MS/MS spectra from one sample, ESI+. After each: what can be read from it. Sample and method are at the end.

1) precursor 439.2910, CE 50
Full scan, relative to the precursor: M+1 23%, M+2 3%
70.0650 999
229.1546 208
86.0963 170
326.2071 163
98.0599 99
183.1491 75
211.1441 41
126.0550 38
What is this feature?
Assigned ions: 326.2071 C16H28N3O4+, 229.1546 C11H21N2O3+, 86.0963 C5H12N+, 70.0650 C4H8N+. C22H39N4O5+; most likely C22H38N4O5 as [M+H]+. No structure assigned. Class: Polypeptides. Estimated probability 1.00. Observed at 2.5 min.
Candidates for C22H38N4O5 [M+H]+, with the chance of each: CC(C)CC(N)C(=O)N1CCCC1C(=O)N1CCCC1C(=O)NC(CC(C)C)C(=O)O: 0.04; CCC(C)C(NC(=O)C1CCCN1C(=O)C1CCCN1C(=O)C(N)CC(C)C)C(=O)O (in silico): 0.04; CCC(C)C(N)C(=O)N1CCCC1C(=O)N1CCCC1C(=O)NC(C(=O)O)C(C)CC (in silico): 0.03; CCC(C)C(N)C(=O)N1CCCC1C(=O)N1CCCC1C(=O)NC(CC(C)C)C(=O)O (in silico): 0.03; other: 0.86

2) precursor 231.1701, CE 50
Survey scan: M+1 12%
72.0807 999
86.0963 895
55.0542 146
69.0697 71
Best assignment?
Diagnostic: 86.0963 leucine/isoleucine immonium, 72.0807 valine immonium. C11H22N2O3, seen as [M+H]+. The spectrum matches ValylIsoleucine, CCC(C)C(NC(=O)C(N)C(C)C)C(=O)O (MSI level 2). Stereochemistry is not determined. Belongs to Organic acids and derivatives > Carboxylic acids and derivatives. Observed at 2.5 min.

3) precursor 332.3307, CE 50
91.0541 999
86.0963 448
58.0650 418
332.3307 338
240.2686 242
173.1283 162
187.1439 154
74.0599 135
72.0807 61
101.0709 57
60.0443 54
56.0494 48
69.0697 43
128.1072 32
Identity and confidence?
Assigned ions: 240.2686 C16H34N+, 91.0541 C7H7+, 86.0963 C5H12N+, 72.0807 C4H10N+, 58.0650 C3H8N+, 56.0494 C3H6N+. C23H42N+; most likely C23H42N as [M]+. No structure assigned. Class: Benzene and substituted derivatives. Estimated probability 0.95. Observed at 2.4 min.
Candidates for C23H42N [M]+, with the chance of each: benzyl-dodecyl-diethylazanium, CCCCCCCCCCCC[N+](CC)(CC)Cc1ccccc1: 0.23; Benzyl-dimethyl-tetradecylammonium, CCCCCCCCCCCCCC[N+](C)(C)Cc1ccccc1: 0.07; other: 0.70

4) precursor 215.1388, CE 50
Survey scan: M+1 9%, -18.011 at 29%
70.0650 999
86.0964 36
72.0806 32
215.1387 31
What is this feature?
Fragment formulas: 86.0964 C5H12N+, 72.0806 C4H10N+, 70.0650 C4H8N+. Level 2: H-Pro-Val-OH | C10H18N2O3 | [M+H]+ | CC(C)C(NC(=O)C1CCCN1)C(=O)O. (Carboxylic acids and derivatives). Observed at 2.4 min.

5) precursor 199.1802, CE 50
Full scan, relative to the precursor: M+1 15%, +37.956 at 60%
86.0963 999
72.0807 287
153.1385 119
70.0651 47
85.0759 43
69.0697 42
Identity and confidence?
Peaks explained: 153.1385 C9H17N2+, 86.0963 C5H12N+, 85.0759 C4H9N2+, 72.0807 C4H10N+, 70.0651 C4H8N+, 69.0697 C5H9+. The ion is C11H23N2O+. Estimated probability 0.94. Observed at 2.5 min.

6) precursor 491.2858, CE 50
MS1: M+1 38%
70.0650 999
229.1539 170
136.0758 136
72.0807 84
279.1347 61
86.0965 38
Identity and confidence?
Fragment formulas: 229.1539 C11H21N2O3+, 136.0758 C8H10NO+, 70.0650 C4H8N+. C25H39N4O6+; most likely C25H38N4O6 as [M+H]+. No structure assigned. Estimated probability 0.99. Observed at 2.5 min.
Candidates for C25H38N4O6 [M+H]+, with the chance of each: CC(C)CC(NC(=O)C(N)C(C)C)C(=O)N1CCCC1C(=O)NC(Cc1ccc(O)cc1)C(=O)O (in silico): 0.07; CCC(C)C(NC(=O)C(N)C(C)C)C(=O)N1CCCC1C(=O)NC(Cc1ccc(O)cc1)C(=O)O (in silico): 0.05; other: 0.88

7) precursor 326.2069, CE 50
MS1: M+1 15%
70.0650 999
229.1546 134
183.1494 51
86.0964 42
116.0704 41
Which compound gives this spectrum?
Peaks explained: 229.1546 C11H21N2O3+, 183.1494 C10H19N2O+, 70.0650 C4H8N+. The ion is C16H28N3O4+. Estimated probability 1.00. Observed at 2.5 min.

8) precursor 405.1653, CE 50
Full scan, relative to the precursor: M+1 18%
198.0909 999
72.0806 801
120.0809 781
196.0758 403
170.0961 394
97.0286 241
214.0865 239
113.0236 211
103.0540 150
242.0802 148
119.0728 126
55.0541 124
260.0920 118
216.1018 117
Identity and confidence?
Fragment formulas: 198.0909 C13H12NO+, 72.0806 C4H10N+. C20H25N2O7+; most likely C20H24N2O7 as [M+H]+. No structure assigned. Class: Carboxylic acids and derivatives. Estimated probability 0.75. Observed at 2.5 min.

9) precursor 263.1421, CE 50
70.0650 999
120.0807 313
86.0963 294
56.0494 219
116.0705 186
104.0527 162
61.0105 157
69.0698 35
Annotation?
Main product ions: 120.0807 C8H10N+, 86.0963 C5H12N+, 70.0650 C4H8N+, 56.0494 C3H6N+. C11H23N2O3S+; most likely C11H22N2O3S as [M+H]+. No structure assigned. Class: Carboxylic acids and derivatives. Estimated probability 0.99. Observed at 2.5 min.
Candidates for C11H22N2O3S [M+H]+, with the chance of each: methionylisoleucine, CCC(C)C(NC(=O)C(N)CCSC)C(=O)O: 0.42; other: 0.58

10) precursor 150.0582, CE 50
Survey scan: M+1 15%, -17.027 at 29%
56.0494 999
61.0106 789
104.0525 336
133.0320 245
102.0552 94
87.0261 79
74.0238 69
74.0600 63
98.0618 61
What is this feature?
Main product ions: 61.0106 C2H5S+, 56.0494 C3H6N+. [M+H]+, C5H11NO2S, CSCCC(N)C(=O)O, Methionine [level 2] Regioisomers cannot be ruled out by MS2. (Organic acids and derivatives / Carboxylic acids and derivatives). Observed at 2.5 min.

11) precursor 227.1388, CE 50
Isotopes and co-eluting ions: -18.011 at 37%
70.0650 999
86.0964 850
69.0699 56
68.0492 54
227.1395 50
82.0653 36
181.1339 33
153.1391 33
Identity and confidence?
Fragment formulas: 86.0964 C5H12N+, 70.0650 C4H8N+, 69.0699 C5H9+. C11H19N2O3+; most likely C11H18N2O3 as [M+H]+. No structure assigned. Class: Carboxylic acids and derivatives. Estimated probability 0.91. Observed at 2.5 min.
Candidates for C11H18N2O3 [M+H]+, with the chance of each: CCC(C)C1NC(=O)C2C(O)CCN2C1=O: 0.08; CCC(C)C1NC(=O)C2CCC(O)N2C1=O: 0.05; cyclo(2-Hydroxy-Pro-Leu), CC(C)CC1NC(=O)C2(O)CCCN2C1=O: 0.04; Staphyloamide A, CCC(C)C1NC(=O)C2(O)CCCN2C1=O: 0.04; CC(C)CC1NC(=O)C2C(O)CCN2C1=O: 0.03; other: 0.76

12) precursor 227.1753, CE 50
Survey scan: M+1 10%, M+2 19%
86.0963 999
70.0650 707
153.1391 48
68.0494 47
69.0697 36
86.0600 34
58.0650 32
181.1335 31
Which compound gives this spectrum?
Fragment formulas: 153.1391 C9H17N2+, 86.0963 C5H12N+, 70.0650 C4H8N+, 68.0494 C4H6N+. The ion is C12H23N2O2+. Class: Carboxylic acids and derivatives. Estimated probability 0.99. Observed at 2.4 min.

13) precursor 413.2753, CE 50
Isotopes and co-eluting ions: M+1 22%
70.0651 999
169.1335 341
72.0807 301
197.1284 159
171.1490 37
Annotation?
Assigned ions: 169.1335 C9H17N2O+, 70.0651 C4H8N+. C20H37N4O5+; most likely C20H36N4O5 as [M+H]+. No structure assigned. Class: Polypeptides. Estimated probability 1.00. Observed at 2.4 min.
Candidates for C20H36N4O5 [M+H]+, with the chance of each: CC(C)C(NC(=O)C(NC(=O)C(NC(=O)C1CCCN1)C(C)C)C(C)C)C(=O)O (in silico): 0.20; other: 0.80

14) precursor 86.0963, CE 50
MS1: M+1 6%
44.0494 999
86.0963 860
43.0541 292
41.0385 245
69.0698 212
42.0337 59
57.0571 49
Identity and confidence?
Assigned ions: 44.0494 C2H6N+, 43.0541 C3H7+. The ion is C5H12N+. May be an in-source fragment. Estimated probability 1.00. Observed at 2.5 min.

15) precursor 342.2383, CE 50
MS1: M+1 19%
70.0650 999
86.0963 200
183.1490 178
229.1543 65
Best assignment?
Fragments: 229.1543 C11H21N2O3+, 183.1490 C10H19N2O+, 86.0963 C5H12N+, 70.0650 C4H8N+. [M+H]+, C17H31N3O4, C(N)(C(=O)N1CCCC1C(=O)NC(C(=O)O)C(C)CC)C(C)CC, diprotin A [level 2] No standard was run, so an isomer is possible. Class: Organic acids and derivatives / Carboxylic acids and derivatives. Observed at 2.5 min.

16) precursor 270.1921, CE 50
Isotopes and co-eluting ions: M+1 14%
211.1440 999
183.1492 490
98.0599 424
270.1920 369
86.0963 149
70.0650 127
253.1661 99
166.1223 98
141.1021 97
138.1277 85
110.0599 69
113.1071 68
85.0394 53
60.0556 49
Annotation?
Assigned ions: 211.1440 C11H19N2O2+, 183.1492 C10H19N2O+. C12H24N5O2+; most likely C12H23N5O2 as [M+H]+. No structure assigned. Class: Carboxylic acids and derivatives. Estimated probability 0.99. Observed at 2.4 min.
Candidates for C12H23N5O2 [M+H]+, with the chance of each: cyclo(L-Leu-Arg), CC(C)CC1NC(=O)C(CCCNC(=N)N)NC1=O: 0.44; CCC(C)C1NC(=O)C(CCCNC(=N)N)NC1=O (in silico): 0.07; other: 0.49

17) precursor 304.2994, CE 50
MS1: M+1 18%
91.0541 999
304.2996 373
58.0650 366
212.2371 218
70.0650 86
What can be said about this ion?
Peaks explained: 212.2371 C14H30N+, 91.0541 C7H7+, 70.0650 C4H8N+, 58.0650 C3H8N+. The ion is C21H38N+. Class: Benzene and substituted derivatives. Estimated probability 1.00. Observed at 2.4 min.

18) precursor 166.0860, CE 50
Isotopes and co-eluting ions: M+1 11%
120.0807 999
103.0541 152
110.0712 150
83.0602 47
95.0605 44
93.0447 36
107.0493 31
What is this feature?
Fragments: 120.0807 C8H10N+, 103.0541 C8H7+. The ion is C9H12NO2+. Class: Carboxylic acids and derivatives. May be an in-source fragment. Estimated probability 1.00. Observed at 2.4 min.

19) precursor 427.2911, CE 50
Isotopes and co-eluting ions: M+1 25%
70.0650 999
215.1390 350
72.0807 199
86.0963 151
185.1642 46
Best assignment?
Main product ions: 215.1390 C10H19N2O3+, 185.1642 C10H21N2O+, 86.0963 C5H12N+, 72.0807 C4H10N+, 70.0650 C4H8N+. C21H39N4O5+; most likely C21H38N4O5 as [M+H]+. No structure assigned. Class: Polypeptides. Estimated probability 0.99. Observed at 2.5 min.
Candidates for C21H38N4O5 [M+H]+, with the chance of each: CC(C)CC(NC(=O)C(N)C(C)C)C(=O)N1CCCC1C(=O)NC(C(=O)O)C(C)C: 0.15; CCC(C)C(NC(=O)C(N)C(C)C)C(=O)N1CCCC1C(=O)NC(C(=O)O)C(C)C (in silico): 0.07; other: 0.78

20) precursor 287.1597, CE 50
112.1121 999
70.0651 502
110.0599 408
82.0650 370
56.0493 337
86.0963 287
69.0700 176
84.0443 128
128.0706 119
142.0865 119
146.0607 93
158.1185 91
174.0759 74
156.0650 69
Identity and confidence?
Fragment formulas: 112.1121 C7H14N+, 70.0651 C4H8N+. The ion is C13H23N2O5+. Class: Carboxylic acids and derivatives. Estimated probability 0.92. Observed at 2.4 min.

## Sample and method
Organism: Escherichia coli
MS platform: Thermo Orbitrap Exploris 240
Dose: 4x MIC
Material: culture supernatant
Strain: clinical isolate
Time: 0 h
Title: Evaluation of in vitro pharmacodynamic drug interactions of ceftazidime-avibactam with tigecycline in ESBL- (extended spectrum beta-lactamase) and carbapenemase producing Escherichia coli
